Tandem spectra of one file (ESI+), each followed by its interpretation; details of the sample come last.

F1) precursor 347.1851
m/z 347.184 (I=1.000) <precursor>, m/z 191.070 (I=0.810) <C11H11O3+>, m/z 329.175 (I=0.765) <C20H25O4+>, m/z 149.060 (I=0.753) <C9H9O2+>, m/z 219.065 (I=0.449) <C12H11O4+>, m/z 273.112 (I=0.411) <C16H17O4+>, m/z 109.102 (I=0.355) <C8H13+>, m/z 93.070 (I=0.350) <C7H9+>, m/z 119.086 (I=0.344) <C9H11+>, m/z 105.070 (I=0.338) <C8H9+>, m/z 145.101 (I=0.321), m/z 81.070 (I=0.318) <C6H9+>, m/z 231.101 (I=0.307) <C14H15O3+>, m/z 109.065 (I=0.293) <C7H9O+>
ID: Composition C20H27O5+; not identified further. Estimated probability 0.99. tR 8.5 min.

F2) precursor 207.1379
m/z 85.029 (I=1.000) <C4H5O2+>, m/z 207.138 (I=0.714) <precursor>, m/z 123.117 (I=0.635) <C9H15+>, m/z 147.117 (I=0.117) <C11H15+>, m/z 189.127 (I=0.103) <C13H17O+>, m/z 119.086 (I=0.086) <C9H11+>, m/z 133.101 (I=0.084), m/z 105.070 (I=0.081) <C8H9+>, m/z 171.117 (I=0.079) <C13H15+>, m/z 81.070 (I=0.077) <C6H9+>, m/z 147.080 (I=0.070) <C10H11O+>, m/z 149.096 (I=0.066) <C10H13O+>, m/z 151.075 (I=0.049) <C9H11O2+>, m/z 107.086 (I=0.049) <C8H11+>
ID: Composition C13H19O2+; not identified further. Estimated probability 1.00. tR 8.5 min.

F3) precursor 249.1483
m/z 249.148 (I=1.000) <precursor>, m/z 119.086 (I=0.638) <C9H11+>, m/z 189.127 (I=0.489) <C13H17O+>, m/z 231.138 (I=0.439) <C15H19O2+>, m/z 123.081 (I=0.398), m/z 105.070 (I=0.361) <C8H9+>, m/z 189.091 (I=0.347) <C12H13O2+>, m/z 171.117 (I=0.341) <C13H15+>, m/z 165.091 (I=0.328) <C10H13O2+>, m/z 147.080 (I=0.303) <C10H11O+>, m/z 187.148 (I=0.274) <C14H19+>, m/z 133.101 (I=0.268), m/z 175.075 (I=0.258) <C11H11O2+>, m/z 143.086 (I=0.254) <C11H11+>
ID: Composition C15H21O3+; not identified further. Estimated probability 1.00. tR 8.5 min.

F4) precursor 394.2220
m/z 345.170 (I=1.000) <C20H25O5+>, m/z 287.128 (I=0.855), m/z 303.159 (I=0.406) <C18H23O4+>, m/z 261.112 (I=0.365) <C15H17O4+>, m/z 285.148 (I=0.354) <C18H21O3+>, m/z 259.133 (I=0.336) <C16H19O3+>, m/z 219.101 (I=0.257) <C13H15O3+>, m/z 327.159 (I=0.114) <C20H23O4+>, m/z 231.102 (I=0.105) <C14H15O3+>, m/z 233.117 (I=0.103) <C14H17O3+>, m/z 257.153 (I=0.098) <C17H21O2+>, m/z 243.138 (I=0.092) <C16H19O2+>, m/z 267.138 (I=0.074) <C18H19O2+>, m/z 299.164 (I=0.069) <C19H23O3+>
ID: Ion C21H32NO6+, likely [M+NH4]+ of C21H28O6; structure open. Estimated probability 0.97. tR 8.5 min.

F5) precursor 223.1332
m/z 163.112 (I=1.000) <C11H15O+>, m/z 149.096 (I=0.648) <C10H13O+>, m/z 223.132 (I=0.632) <precursor>, m/z 191.107 (I=0.551) <C12H15O2+>, m/z 121.101 (I=0.439), m/z 145.101 (I=0.419), m/z 107.086 (I=0.390) <C8H11+>, m/z 205.122 (I=0.344) <C13H17O2+>, m/z 95.050 (I=0.333) <C6H7O+>, m/z 177.127 (I=0.267) <C12H17O+>, m/z 93.070 (I=0.267) <C7H9+>, m/z 135.117 (I=0.256) <C10H15+>, m/z 131.086 (I=0.249), m/z 119.086 (I=0.246) <C9H11+>
ID: Composition C13H19O3+; not identified further. Estimated probability 1.00. tR 8.5 min.

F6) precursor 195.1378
m/z 195.138 (I=1.000) <precursor>, m/z 121.101 (I=0.608), m/z 135.081 (I=0.491), m/z 159.117 (I=0.484) <C12H15+>, m/z 93.070 (I=0.456) <C7H9+>, m/z 135.117 (I=0.424) <C10H15+>, m/z 121.065 (I=0.419) <C8H9O+>, m/z 107.086 (I=0.396) <C8H11+>, m/z 163.075 (I=0.260), m/z 137.096 (I=0.244) <C9H13O+>, m/z 117.070 (I=0.223) <C9H9+>, m/z 177.127 (I=0.212) <C12H17O+>, m/z 79.055 (I=0.205) <C6H7+>, m/z 139.075 (I=0.203) <C8H11O2+>
ID: Composition C12H19O2+; not identified further. Estimated probability 1.00. tR 8.5 min.

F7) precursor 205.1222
m/z 205.122 (I=1.000) <precursor>, m/z 145.101 (I=0.238), m/z 159.117 (I=0.161) <C12H15+>, m/z 131.086 (I=0.157), m/z 163.112 (I=0.136) <C11H15O+>, m/z 187.112 (I=0.135) <C13H15O+>, m/z 161.096 (I=0.099) <C11H13O+>, m/z 149.060 (I=0.089) <C9H9O2+>, m/z 159.081 (I=0.086) <C11H11O+>, m/z 85.029 (I=0.084) <C4H5O2+>, m/z 177.127 (I=0.082) <C12H17O+>, m/z 119.086 (I=0.074) <C9H11+>, m/z 105.070 (I=0.069) <C8H9+>, m/z 117.070 (I=0.065) <C9H9+>
ID: Composition C13H17O2+; not identified further. Estimated probability 1.00. tR 8.5 min.

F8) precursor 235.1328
m/z 235.132 (I=1.000) <precursor>, m/z 123.044 (I=0.857) <C7H7O2+>, m/z 175.112 (I=0.814) <C12H15O+>, m/z 161.096 (I=0.678) <C11H13O+>, m/z 119.086 (I=0.499) <C9H11+>, m/z 133.101 (I=0.478), m/z 203.107 (I=0.473) <C13H15O2+>, m/z 105.070 (I=0.374) <C8H9+>, m/z 147.117 (I=0.371) <C11H15+>, m/z 189.128 (I=0.357) <C13H17O+>, m/z 157.101 (I=0.348) <C12H13+>, m/z 161.132 (I=0.340) <C12H17+>, m/z 93.070 (I=0.317) <C7H9+>, m/z 107.086 (I=0.310) <C8H11+>
ID: Composition C14H19O3+; not identified further. Estimated probability 1.00. tR 8.5 min.

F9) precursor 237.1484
m/z 177.127 (I=1.000) <C12H17O+>, m/z 237.148 (I=0.941) <precursor>, m/z 205.122 (I=0.875) <C13H17O2+>, m/z 159.117 (I=0.682) <C12H15+>, m/z 163.112 (I=0.656) <C11H15O+>, m/z 123.081 (I=0.508), m/z 107.086 (I=0.427) <C8H11+>, m/z 135.117 (I=0.411) <C10H15+>, m/z 219.138 (I=0.383) <C14H19O2+>, m/z 145.101 (I=0.366), m/z 121.101 (I=0.353), m/z 179.107 (I=0.325) <C11H15O2+>, m/z 93.070 (I=0.287) <C7H9+>, m/z 119.086 (I=0.281) <C9H11+>
ID: Ion C14H21O3+, likely [M+H]+ of C14H20O3; structure open. Estimated probability 0.89. tR 8.6 min.

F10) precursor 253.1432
m/z 235.133 (I=1.000) <C14H19O3+>, m/z 253.143 (I=0.975) <precursor>, m/z 123.044 (I=0.887) <C7H7O2+>, m/z 107.086 (I=0.583) <C8H11+>, m/z 119.086 (I=0.564) <C9H11+>, m/z 149.133 (I=0.550) <C11H17+>, m/z 109.102 (I=0.549) <C8H13+>, m/z 133.101 (I=0.529), m/z 221.117 (I=0.516) <C13H17O3+>, m/z 81.070 (I=0.499) <C6H9+>, m/z 175.112 (I=0.485) <C12H15O+>, m/z 95.086 (I=0.480) <C7H11+>, m/z 235.169 (I=0.475), m/z 193.122 (I=0.461) <C12H17O2+>
ID: Composition C14H21O4+; not identified further. Estimated probability 1.00. tR 8.6 min.

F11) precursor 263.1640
m/z 263.163 (I=1.000) <precursor>, m/z 123.081 (I=0.446), m/z 149.096 (I=0.229) <C10H13O+>, m/z 205.122 (I=0.178) <C13H17O2+>, m/z 245.154 (I=0.153) <C16H21O2+>, m/z 119.086 (I=0.144) <C9H11+>, m/z 161.096 (I=0.140) <C11H13O+>, m/z 133.101 (I=0.135), m/z 147.080 (I=0.131) <C10H11O+>, m/z 105.070 (I=0.125) <C8H9+>, m/z 187.112 (I=0.123) <C13H15O+>, m/z 189.127 (I=0.122) <C13H17O+>, m/z 203.107 (I=0.116) <C13H15O2+>, m/z 185.133 (I=0.113) <C14H17+>
ID: Composition C16H23O3+; not identified further. Estimated probability 1.00. tR 8.6 min.

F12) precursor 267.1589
m/z 123.044 (I=1.000) <C7H7O2+>, m/z 253.143 (I=0.818) <C14H21O4+>, m/z 235.133 (I=0.667) <C14H19O3+>, m/z 189.127 (I=0.457) <C13H17O+>, m/z 161.132 (I=0.447) <C12H17+>, m/z 207.138 (I=0.298) <C13H19O2+>, m/z 267.159 (I=0.237) <precursor>, m/z 171.117 (I=0.233) <C13H15+>, m/z 107.086 (I=0.230) <C8H11+>, m/z 119.086 (I=0.227) <C9H11+>, m/z 147.080 (I=0.219) <C10H11O+>, m/z 175.075 (I=0.217), m/z 137.060 (I=0.215) <C8H9O2+>, m/z 109.065 (I=0.176) <C7H9O+>
ID: Composition C15H23O4+; not identified further. Estimated probability 1.00. tR 8.6 min.

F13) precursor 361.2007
m/z 329.175 (I=1.000) <C20H25O4+>, m/z 361.200 (I=0.995) <precursor>, m/z 269.154 (I=0.543) <C18H21O2+>, m/z 287.164 (I=0.530) <C18H23O3+>, m/z 93.070 (I=0.403) <C7H9+>, m/z 311.164 (I=0.396) <C20H23O3+>, m/z 119.086 (I=0.351) <C9H11+>, m/z 105.070 (I=0.338) <C8H9+>, m/z 81.070 (I=0.333) <C6H9+>, m/z 131.086 (I=0.303), m/z 95.086 (I=0.302) <C7H11+>, m/z 145.101 (I=0.299), m/z 91.055 (I=0.290) <C7H7+>, m/z 107.086 (I=0.281) <C8H11+>
ID: Composition C21H29O5+; not identified further. Estimated probability 1.00. tR 8.6 min.

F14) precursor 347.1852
m/z 347.184 (I=1.000) <precursor>, m/z 329.175 (I=0.639) <C20H25O4+>, m/z 191.070 (I=0.544) <C11H11O3+>, m/z 149.060 (I=0.525) <C9H9O2+>, m/z 81.071 (I=0.412) <C6H9+>, m/z 105.070 (I=0.370) <C8H9+>, m/z 93.070 (I=0.366) <C7H9+>, m/z 107.086 (I=0.359) <C8H11+>, m/z 119.086 (I=0.343) <C9H11+>, m/z 91.055 (I=0.328) <C7H7+>, m/z 145.101 (I=0.318), m/z 109.102 (I=0.317) <C8H13+>, m/z 95.086 (I=0.313) <C7H11+>, m/z 79.055 (I=0.311) <C6H7+>
ID: Composition C20H27O5+; not identified further. Estimated probability 0.99. tR 8.6 min.

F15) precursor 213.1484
m/z 195.138 (I=1.000) <C12H19O2+>, m/z 125.060 (I=0.278) <C7H9O2+>, m/z 121.101 (I=0.255), m/z 139.075 (I=0.228) <C8H11O2+>, m/z 213.148 (I=0.216) <precursor>, m/z 83.086 (I=0.206) <C6H11+>, m/z 139.112 (I=0.168) <C9H15O+>, m/z 149.132 (I=0.143), m/z 167.143 (I=0.135), m/z 93.070 (I=0.132) <C7H9+>, m/z 97.065 (I=0.126) <C6H9O+>, m/z 127.075 (I=0.123) <C7H11O2+>, m/z 111.081 (I=0.122) <C7H11O+>, m/z 177.127 (I=0.121) <C12H17O+>
ID: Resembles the [M+H-H2O]+ spectrum of 3-hydroxylauric acid (CCCCCCCCCC(O)CC(=O)O, m/z 199.1693); the precursor differs by +O -H2. (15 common, 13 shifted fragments) That gives C12H21O3+. The scaffold is a hypothesis. tR 8.6 min.

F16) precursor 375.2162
m/z 311.164 (I=1.000) <C20H23O3+>, m/z 269.154 (I=0.705) <C18H21O2+>, m/z 375.215 (I=0.493) <precursor>, m/z 343.190 (I=0.368) <C21H27O4+>, m/z 157.101 (I=0.364) <C12H13+>, m/z 217.122 (I=0.336) <C14H17O2+>, m/z 145.101 (I=0.228), m/z 115.076 (I=0.224) <C6H11O2+>, m/z 185.096 (I=0.224) <C13H13O+>, m/z 143.070 (I=0.223) <C7H11O3+>, m/z 81.071 (I=0.206) <C6H9+>, m/z 105.070 (I=0.202) <C8H9+>, m/z 131.086 (I=0.195), m/z 109.065 (I=0.193) <C7H9O+>
ID: Composition C22H31O5+; not identified further. Estimated probability 0.99. tR 8.6 min.

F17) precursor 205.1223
m/z 205.122 (I=1.000) <precursor>, m/z 145.101 (I=0.183), m/z 159.117 (I=0.167) <C12H15+>, m/z 163.112 (I=0.156) <C11H15O+>, m/z 131.086 (I=0.119), m/z 187.112 (I=0.089) <C13H15O+>, m/z 161.096 (I=0.084) <C11H13O+>, m/z 177.128 (I=0.079) <C12H17O+>, m/z 119.086 (I=0.070) <C9H11+>, m/z 105.070 (I=0.059) <C8H9+>, m/z 117.070 (I=0.057) <C9H9+>, m/z 91.055 (I=0.055) <C7H7+>, m/z 121.101 (I=0.055), m/z 159.080 (I=0.054) <C11H11O+>
ID: Composition C13H17O2+; not identified further. Estimated probability 1.00. tR 8.6 min.

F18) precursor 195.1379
m/z 195.138 (I=1.000) <precursor>, m/z 121.101 (I=0.633), m/z 135.081 (I=0.583), m/z 93.070 (I=0.491) <C7H9+>, m/z 107.086 (I=0.446) <C8H11+>, m/z 135.117 (I=0.420) <C10H15+>, m/z 121.065 (I=0.303) <C8H9O+>, m/z 159.117 (I=0.299) <C12H15+>, m/z 177.127 (I=0.262) <C12H17O+>, m/z 137.096 (I=0.253) <C9H13O+>, m/z 81.071 (I=0.241) <C6H9+>, m/z 149.132 (I=0.231) <C11H17+>, m/z 79.055 (I=0.208) <C6H7+>, m/z 139.075 (I=0.207) <C8H11O2+>
ID: Composition C12H19O2+; not identified further. Estimated probability 1.00. tR 8.6 min.

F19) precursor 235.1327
m/z 175.112 (I=1.000) <C12H15O+>, m/z 235.132 (I=0.980) <precursor>, m/z 161.096 (I=0.668) <C11H13O+>, m/z 133.101 (I=0.593), m/z 119.086 (I=0.506) <C9H11+>, m/z 157.101 (I=0.498) <C12H13+>, m/z 203.107 (I=0.479) <C13H15O2+>, m/z 147.117 (I=0.476) <C11H15+>, m/z 133.065 (I=0.473) <C9H9O+>, m/z 105.070 (I=0.446) <C8H9+>, m/z 91.055 (I=0.355) <C7H7+>, m/z 161.132 (I=0.348) <C12H17+>, m/z 81.071 (I=0.336) <C6H9+>, m/z 143.086 (I=0.333) <C11H11+>
ID: Composition C14H19O3+; not identified further. Estimated probability 1.00. tR 8.7 min.

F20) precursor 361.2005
m/z 361.200 (I=1.000) <precursor>, m/z 329.175 (I=0.798) <C20H25O4+>, m/z 269.154 (I=0.427) <C18H21O2+>, m/z 287.164 (I=0.353) <C18H23O3+>, m/z 81.071 (I=0.352) <C6H9+>, m/z 119.086 (I=0.339) <C9H11+>, m/z 93.070 (I=0.324) <C7H9+>, m/z 145.101 (I=0.309), m/z 131.086 (I=0.301), m/z 105.070 (I=0.289) <C8H9+>, m/z 157.101 (I=0.283) <C12H13+>, m/z 311.164 (I=0.279) <C20H23O3+>, m/z 107.086 (I=0.276) <C8H11+>, m/z 91.055 (I=0.269) <C7H7+>
ID: Composition C21H29O5+; not identified further. Estimated probability 0.99. tR 8.7 min.

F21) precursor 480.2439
m/z 155.070 (I=1.000) <C8H11O3+>, m/z 87.045 (I=0.589) <C4H7O2+>, m/z 259.117 (I=0.310) <C12H19O6+>, m/z 119.071 (I=0.309) <C5H11O3+>, m/z 101.060 (I=0.278) <C5H9O2+>, m/z 173.081 (I=0.277) <C8H13O4+>, m/z 205.107 (I=0.216) <C9H17O5+>, m/z 291.144 (I=0.197) <C13H23O7+>, m/z 427.271 (I=0.121), m/z 93.070 (I=0.106) <C7H9+>, m/z 81.071 (I=0.098) <C6H9+>, m/z 107.086 (I=0.097) <C8H11+>, m/z 105.070 (I=0.097) <C8H9+>, m/z 95.050 (I=0.090) <C6H7O+>
ID: Ion C21H38NO11+, likely [M+NH4]+ of C21H34O11; structure open. Estimated probability 0.94. tR 8.7 min.

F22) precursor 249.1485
m/z 249.149 (I=1.000) <precursor>, m/z 231.138 (I=0.458) <C15H19O2+>, m/z 189.127 (I=0.394) <C13H17O+>, m/z 119.086 (I=0.354) <C9H11+>, m/z 105.070 (I=0.273) <C8H9+>, m/z 171.117 (I=0.266) <C13H15+>, m/z 165.091 (I=0.256) <C10H13O2+>, m/z 123.081 (I=0.241), m/z 81.071 (I=0.226) <C6H9+>, m/z 147.080 (I=0.224) <C10H11O+>, m/z 175.112 (I=0.222) <C12H15O+>, m/z 217.122 (I=0.222) <C14H17O2+>, m/z 133.101 (I=0.221), m/z 107.086 (I=0.221) <C8H11+>
ID: Composition C15H21O3+; not identified further. Estimated probability 1.00. tR 8.7 min.

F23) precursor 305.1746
m/z 305.174 (I=1.000) <precursor>, m/z 287.165 (I=0.382) <C18H23O3+>, m/z 81.071 (I=0.320) <C6H9+>, m/z 105.070 (I=0.315) <C8H9+>, m/z 107.086 (I=0.309) <C8H11+>, m/z 93.070 (I=0.303) <C7H9+>, m/z 109.065 (I=0.296) <C7H9O+>, m/z 131.086 (I=0.273), m/z 119.086 (I=0.270) <C9H11+>, m/z 145.101 (I=0.257), m/z 133.101 (I=0.254), m/z 95.086 (I=0.250) <C7H11+>, m/z 121.101 (I=0.228), m/z 79.055 (I=0.227) <C6H7+>
ID: Composition C18H25O4+; not identified further. Estimated probability 1.00. tR 8.7 min.

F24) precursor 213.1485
m/z 195.138 (I=1.000) <C12H19O2+>, m/z 121.101 (I=0.300), m/z 125.060 (I=0.278) <C7H9O2+>, m/z 139.075 (I=0.229) <C8H11O2+>, m/z 83.086 (I=0.225) <C6H11+>, m/z 213.149 (I=0.221) <precursor>, m/z 139.112 (I=0.192) <C9H15O+>, m/z 93.070 (I=0.172) <C7H9+>, m/z 149.133 (I=0.150), m/z 167.143 (I=0.139), m/z 177.127 (I=0.136) <C12H17O+>, m/z 107.086 (I=0.136) <C8H11+>, m/z 111.081 (I=0.133) <C7H11O+>, m/z 97.065 (I=0.131) <C6H9O+>
ID: Level 3: related to the [M+H-H2O]+ ion of 3-hydroxylauric acid, CCCCCCCCCC(O)CC(=O)O, with +O -H2 (+13.9793 Da). (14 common, 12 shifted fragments) That gives C12H21O3+. The link is tentative. tR 8.7 min.

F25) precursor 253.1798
m/z 119.086 (I=1.000) <C9H11+>, m/z 107.086 (I=0.943) <C8H11+>, m/z 109.102 (I=0.896) <C8H13+>, m/z 125.096 (I=0.884) <C8H13O+>, m/z 217.159 (I=0.870) <C15H21O+>, m/z 137.096 (I=0.849) <C9H13O+>, m/z 133.101 (I=0.848), m/z 235.170 (I=0.827) <C15H23O2+>, m/z 121.101 (I=0.792), m/z 193.159 (I=0.736) <C13H21O+>, m/z 175.148 (I=0.714) <C13H19+>, m/z 177.127 (I=0.670) <C12H17O+>, m/z 175.112 (I=0.623) <C12H15O+>, m/z 235.133 (I=0.618)
ID: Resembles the [M+H-H2O]+ spectrum of 5-hydroxyculmorin (CC1(C)C(O)CCC2(C)C3C(O)CC2(C)C(O)C31, m/z 237.1849); the precursor differs by +O. 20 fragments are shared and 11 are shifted. Ion formula C15H25O3+. Treat the relationship as a lead only. tR 8.7 min.

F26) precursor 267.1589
m/z 235.133 (I=1.000) <C14H19O3+>, m/z 123.081 (I=0.736), m/z 267.159 (I=0.726) <precursor>, m/z 207.138 (I=0.713) <C13H19O2+>, m/z 189.127 (I=0.664) <C13H17O+>, m/z 249.149 (I=0.661) <C15H21O3+>, m/z 119.086 (I=0.605) <C9H11+>, m/z 95.086 (I=0.599) <C7H11+>, m/z 133.101 (I=0.585), m/z 123.044 (I=0.578) <C7H7O2+>, m/z 81.071 (I=0.575) <C6H9+>, m/z 107.086 (I=0.571) <C8H11+>, m/z 161.133 (I=0.531) <C12H17+>, m/z 253.143 (I=0.484) <C14H21O4+>
ID: Composition C15H23O4+; not identified further. Estimated probability 1.00. tR 8.7 min.

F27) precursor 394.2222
m/z 345.170 (I=1.000) <C20H25O5+>, m/z 287.128 (I=0.499), m/z 303.159 (I=0.295) <C18H23O4+>, m/z 285.148 (I=0.247) <C18H21O3+>, m/z 191.070 (I=0.244) <C11H11O3+>, m/z 261.112 (I=0.216) <C15H17O4+>, m/z 259.133 (I=0.205) <C16H19O3+>, m/z 219.101 (I=0.139) <C13H15O3+>, m/z 107.086 (I=0.120) <C8H11+>, m/z 327.159 (I=0.107) <C20H23O4+>, m/z 257.154 (I=0.097) <C17H21O2+>, m/z 93.070 (I=0.097) <C7H9+>, m/z 233.117 (I=0.088) <C14H17O3+>, m/z 299.165 (I=0.087) <C19H23O3+>
ID: Ion C21H32NO6+, likely [M+NH4]+ of C21H28O6; structure open. Estimated probability 0.98. tR 8.7 min.

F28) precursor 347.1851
m/z 347.184 (I=1.000) <precursor>, m/z 81.071 (I=0.514) <C6H9+>, m/z 93.070 (I=0.473) <C7H9+>, m/z 329.175 (I=0.458) <C20H25O4+>, m/z 105.070 (I=0.444) <C8H9+>, m/z 131.086 (I=0.427), m/z 119.086 (I=0.402) <C9H11+>, m/z 95.086 (I=0.395) <C7H11+>, m/z 107.086 (I=0.392) <C8H11+>, m/z 145.101 (I=0.385), m/z 109.065 (I=0.379) <C7H9O+>, m/z 91.055 (I=0.360) <C7H7+>, m/z 121.101 (I=0.350), m/z 133.101 (I=0.344)
ID: Composition C20H27O5+; not identified further. Estimated probability 1.00. tR 8.7 min.

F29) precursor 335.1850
m/z 335.184 (I=1.000) <precursor>, m/z 93.070 (I=0.160) <C7H9+>, m/z 95.086 (I=0.147) <C7H11+>, m/z 107.086 (I=0.147) <C8H11+>, m/z 81.071 (I=0.144) <C6H9+>, m/z 105.070 (I=0.140) <C8H9+>, m/z 303.159 (I=0.139), m/z 121.101 (I=0.130), m/z 133.101 (I=0.128), m/z 145.101 (I=0.122), m/z 119.086 (I=0.122) <C9H11+>, m/z 131.086 (I=0.121), m/z 109.065 (I=0.120) <C7H9O+>, m/z 109.102 (I=0.111) <C8H13+>
ID: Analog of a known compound (CC(=O)OCC(=CC(=O)O)CCC1=C(C)CC(=O)C2C(C)(C)CCCC12C); mass difference -42.0470, -C3H6. 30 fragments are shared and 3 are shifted. Likely C19H26O5, observed as [M+H]+. Treat the relationship as a lead only. tR 8.7 min.

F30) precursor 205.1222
m/z 205.122 (I=1.000) <precursor>, m/z 145.101 (I=0.372), m/z 159.117 (I=0.240) <C12H15+>, m/z 131.086 (I=0.200), m/z 163.112 (I=0.165) <C11H15O+>, m/z 117.070 (I=0.149) <C9H9+>, m/z 187.112 (I=0.133) <C13H15O+>, m/z 119.086 (I=0.122) <C9H11+>, m/z 105.070 (I=0.115) <C8H9+>, m/z 91.055 (I=0.112) <C7H7+>, m/z 177.127 (I=0.111) <C12H17O+>, m/z 145.065 (I=0.110) <C10H9O+>, m/z 121.101 (I=0.103), m/z 121.065 (I=0.093) <C8H9O+>
ID: Composition C13H17O2+; not identified further. Estimated probability 1.00. tR 8.7 min.

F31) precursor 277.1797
m/z 137.060 (I=1.000) <C8H9O2+>, m/z 81.070 (I=0.139) <C6H9+>, m/z 111.044 (I=0.126) <C6H7O2+>, m/z 277.179 (I=0.098) <precursor>, m/z 231.174 (I=0.078) <C16H23O+>, m/z 109.065 (I=0.075) <C7H9O+>, m/z 161.096 (I=0.067) <C11H13O+>, m/z 175.112 (I=0.060) <C12H15O+>, m/z 203.179 (I=0.059) <C15H23+>, m/z 147.117 (I=0.057) <C11H15+>, m/z 149.096 (I=0.047) <C10H13O+>, m/z 121.101 (I=0.044), m/z 133.101 (I=0.042), m/z 95.086 (I=0.042) <C7H11+>
ID: Composition C17H25O3+; not identified further. Estimated probability 1.00. tR 8.7 min.

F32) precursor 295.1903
m/z 137.060 (I=1.000) <C8H9O2+>, m/z 277.180 (I=0.303) <C17H25O3+>, m/z 295.190 (I=0.192) <precursor>, m/z 111.044 (I=0.128) <C6H7O2+>, m/z 231.174 (I=0.127) <C16H23O+>, m/z 249.185 (I=0.105) <C16H25O2+>, m/z 81.070 (I=0.102) <C6H9+>, m/z 203.179 (I=0.081) <C15H23+>, m/z 161.096 (I=0.073) <C11H13O+>, m/z 147.117 (I=0.068) <C11H15+>, m/z 175.112 (I=0.059) <C12H15O+>, m/z 109.065 (I=0.053) <C7H9O+>, m/z 149.096 (I=0.048) <C10H13O+>, m/z 135.117 (I=0.048) <C10H15+>
ID: Composition C17H27O4+; not identified further. Estimated probability 0.99. tR 8.7 min.

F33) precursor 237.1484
m/z 177.127 (I=1.000) <C12H17O+>, m/z 159.117 (I=0.622) <C12H15+>, m/z 205.122 (I=0.536) <C13H17O2+>, m/z 237.148 (I=0.399) <precursor>, m/z 223.133 (I=0.285) <C13H19O3+>, m/z 163.112 (I=0.285) <C11H15O+>, m/z 95.086 (I=0.250) <C7H11+>, m/z 219.138 (I=0.195) <C14H19O2+>, m/z 107.086 (I=0.187) <C8H11+>, m/z 121.101 (I=0.184), m/z 177.092 (I=0.156) <C11H13O2+>, m/z 141.055 (I=0.142) <C7H9O3+>, m/z 205.087 (I=0.140), m/z 81.070 (I=0.136) <C6H9+>
ID: Ion C14H21O3+, likely [M+H]+ of C14H20O3; structure open. Estimated probability 0.89. tR 8.8 min.

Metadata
Source given for the study: environmental samples
MS platform: Q Exactive
This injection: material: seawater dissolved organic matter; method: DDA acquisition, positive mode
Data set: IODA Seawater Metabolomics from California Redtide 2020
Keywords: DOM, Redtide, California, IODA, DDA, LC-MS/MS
